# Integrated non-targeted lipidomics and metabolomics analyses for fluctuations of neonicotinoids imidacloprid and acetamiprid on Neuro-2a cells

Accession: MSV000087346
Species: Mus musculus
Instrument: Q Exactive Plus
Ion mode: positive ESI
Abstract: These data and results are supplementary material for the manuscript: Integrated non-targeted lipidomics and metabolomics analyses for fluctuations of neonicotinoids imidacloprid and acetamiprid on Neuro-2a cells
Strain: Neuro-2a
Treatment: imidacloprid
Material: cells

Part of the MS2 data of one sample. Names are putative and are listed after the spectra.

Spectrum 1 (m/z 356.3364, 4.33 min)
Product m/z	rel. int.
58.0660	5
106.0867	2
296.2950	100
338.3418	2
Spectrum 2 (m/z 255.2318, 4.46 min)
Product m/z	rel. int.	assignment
55.0551	19	C4H7+
57.0708	63	C4H9+
67.0551	24	C5H7+
69.0707	77	C5H9+
71.0863	84	C5H11+
81.0706	70	C6H9+
83.0862	100	C6H11+
85.0654	24	C5H9O+
85.1018	40	C6H13+
93.0704	26	C7H9+
95.0861	86	C7H11+
96.0895	22
97.0653	30	C6H9O+
97.1017	71	C7H13+
98.9847	33
99.0809	38	C6H11O+
100.0844	16
107.0860	30	C8H11+
109.1017	63	C8H13+
111.0808	23	C7H11O+
111.1172	30	C8H15+
121.1015	64	C9H13+
122.1050	17
123.1171	39	C9H15+
125.0965	27	C8H13O+
130.1593	30
135.1170	64	C10H15+
136.1205	18
137.1328	16	C10H17+
139.1119	23	C9H15O+
149.1327	54
153.1274	20	C10H17O+
163.1485	31
195.1381	24
214.2171	18
219.2108	35	C16H27+ loss of 2 H2O
Spectrum 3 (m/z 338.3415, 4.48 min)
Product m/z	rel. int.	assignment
55.0551	9	C4H7+
57.0708	39	C4H9+
67.0551	16	C5H7+
69.0707	50	C5H9+
71.0863	46	C5H11+
81.0706	50	C6H9+
83.0862	93	C6H11+
85.1018	30	C6H13+
86.0608	13	C4H8NO+
93.0706	14	C7H9+
95.0862	60	C7H11+
97.0654	22	C6H9O+
97.1017	100	C7H13+
100.0762	33	C5H10NO+
107.0860	23	C8H11+
109.1016	52	C8H13+
111.0809	27	C7H11O+
111.1172	58	C8H15+
114.0918	37	C6H12NO+
121.1016	46	C9H13+
123.1171	28	C9H15+
125.0965	25	C8H13O+
125.1327	19	C9H17+
128.1073	26	C7H14NO+
135.1170	51	C10H15+
139.1120	19	C9H15O+
142.1228	15	C8H16NO+
149.1326	39	C11H17+
153.1275	11	C10H17O+
163.1485	18	C12H19+
167.1434	10	C11H19O+
177.1640	12	C13H21+
283.1694	82
303.3050	31	C22H39+ loss of H2O + NH3
321.3147	18
338.3426	34	C22H44NO+ (precursor)
Spectrum 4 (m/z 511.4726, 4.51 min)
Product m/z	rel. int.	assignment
55.0551	2
57.0708	74	C4H9+
71.0863	100	C5H11+
72.0897	3
80.9485	3
83.0499	4	C5H7O+
85.1019	81	C6H13+
86.1053	3
89.0602	9
99.1175	13	C7H15+
101.0603	51	C5H9O2+
105.0705	4	C8H9+
111.0445	38	C6H7O2+
111.1173	3
113.1329	7	C8H17+
127.1485	3
129.0550	74	C6H9O3+
130.0584	3
133.0863	4
143.0709	2
147.0654	61	C6H11O4+
148.0681	2
343.1317	7
Spectrum 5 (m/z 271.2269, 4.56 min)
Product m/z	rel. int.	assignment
57.0708	56	C4H9+
69.0707	58	C5H9+
71.0864	47	C5H11+
72.0452	17
81.0706	60	C6H9+
83.0862	73	C6H11+
85.0654	22	C5H9O+
85.1019	33	C6H13+
88.0763	18
91.0548	18	C7H7+
93.0705	27	C7H9+
95.0862	99	C7H11+
97.1018	82	C7H13+
99.0808	23	C6H11O+
107.0860	26	C8H11+
109.1016	100	C8H13+
111.1171	34	C8H15+
113.0967	34	C7H13O+
119.0857	17	C9H11+
121.1018	38	C9H13+
123.1171	54	C9H15+
127.1120	57	C8H15O+
133.1018	24	C10H13+
135.1171	39	C10H15+
137.1325	28	C10H17+
147.0809	50
147.1171	20	C11H15+
149.1324	20	C11H17+
155.9744	24
161.1328	26
178.9909	16
217.1951	20	C16H25+ loss of 3 H2O
225.2211	17
240.2329	21
254.1130	24
254.2480	42
Spectrum 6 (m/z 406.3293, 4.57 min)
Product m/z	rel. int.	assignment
57.0344	11	C3H5O+
57.0707	10	C4H9+
67.0550	3
69.0707	6	C5H9+
71.0498	2
71.0863	13	C5H11+
81.0705	5	C6H9+
83.0861	4
85.0654	5	C5H9O+
86.0971	5	C5H12N+
89.0602	2
95.0861	5	C7H11+
98.1076	4
105.0702	2
109.1015	23	C8H13+
123.1168	2
127.1120	26	C8H15O+
149.0235	95
150.0264	9
167.0342	6
174.9725	4
328.0144	9
330.0115	4
343.1558	4
360.3239	100	C22H43NNaO+ loss of CH2O2
361.3268	22
384.1604	5
406.3334	23	C23H45NNaO3+ (precursor)
Spectrum 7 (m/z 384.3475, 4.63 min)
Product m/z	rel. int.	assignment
57.0708	12	C4H9+
69.0707	9	C5H9+
71.0863	11	C5H11+
81.0707	13	C6H9+
83.0862	19	C6H11+
85.1017	7	C6H13+
95.0861	17	C7H11+
97.1018	23	C7H13+
100.0763	7	C5H10NO+
109.1016	16	C8H13+
111.0808	6	C7H11O+
111.1172	12	C8H15+
114.0917	9	C6H12NO+
121.0653	5	C8H9O+
121.1014	11	C9H13+
123.1171	9	C9H15+
125.0966	5	C8H13O+
125.1330	5	C9H17+
128.1071	7	C7H14NO+
135.1170	13	C10H15+
139.1122	5	C9H15O+
149.1325	9	C11H17+
163.1484	6	C12H19+
267.1207	10
281.1362	7
303.3057	11	C22H39+ loss of CH7NO3
308.9005	9
321.3155	11	C22H41O+ loss of CH5NO2
322.3123	8	C21H40NO+ loss of C2H6O2
324.3264	100	C21H42NO+ loss of C2H4O2
327.1416	23
336.8957	8
338.3045	9
338.3427	12	C22H44NO+ loss of CH2O2
340.3208	6	C21H42NO2+ loss of C2H4O
343.1317	26
Spectrum 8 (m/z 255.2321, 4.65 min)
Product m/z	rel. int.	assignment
55.0551	17	C4H7+
57.0708	68	C4H9+
67.0551	21	C5H7+
69.0707	75	C5H9+
71.0499	15	C4H7O+
71.0864	53	C5H11+
81.0706	76	C6H9+
83.0863	100	C6H11+
85.0655	18	C5H9O+
85.1018	36	C6H13+
93.0704	33	C7H9+
95.0861	97	C7H11+
96.0894	19
97.0654	34	C6H9O+
97.1017	86	C7H13+
98.9848	26
107.0860	40	C8H11+
109.1016	79	C8H13+
110.1051	17
111.0809	29	C7H11O+
111.1171	34	C8H15+
113.0965	14	C7H13O+
121.1015	60	C9H13+
123.1172	45	C9H15+
125.0966	27	C8H13O+
135.1171	79	C10H15+
137.1328	20	C10H17+
139.1121	27	C9H15O+
149.1328	64
153.1275	18	C10H17O+
163.1485	35
167.1432	18	C11H19O+ loss of C5H12O
177.1641	15	C13H21+ loss of C3H10O2
195.1384	25
219.2114	44	C16H27+ loss of 2 H2O
255.2308	20	C16H31O2+ (precursor)

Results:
1 (356.3364): Not annotated.
2 (255.2318): Ion formula C16H31O2+; adduct and structure open. Likely class: Fatty Acyls. Possibly formed in the source.
3 (338.3415): Ion formula C22H44NO+; adduct and structure open. Likely class: Fatty Acyls.
4 (511.4726): Ion formula C32H63O4+; adduct and structure open. Likely class: Fatty Acyls.
5 (271.2269): Likely formula C16H30O3 ([M+H]+, ion C16H31O3+).
6 (406.3293): Ion formula C23H45NNaO3+; adduct and structure open. Another ion of the same compound would help confirm this.
7 (384.3475): Ion formula C23H46NO3+; adduct and structure open.
8 (255.2321): Ion formula C16H31O2+; adduct and structure open.
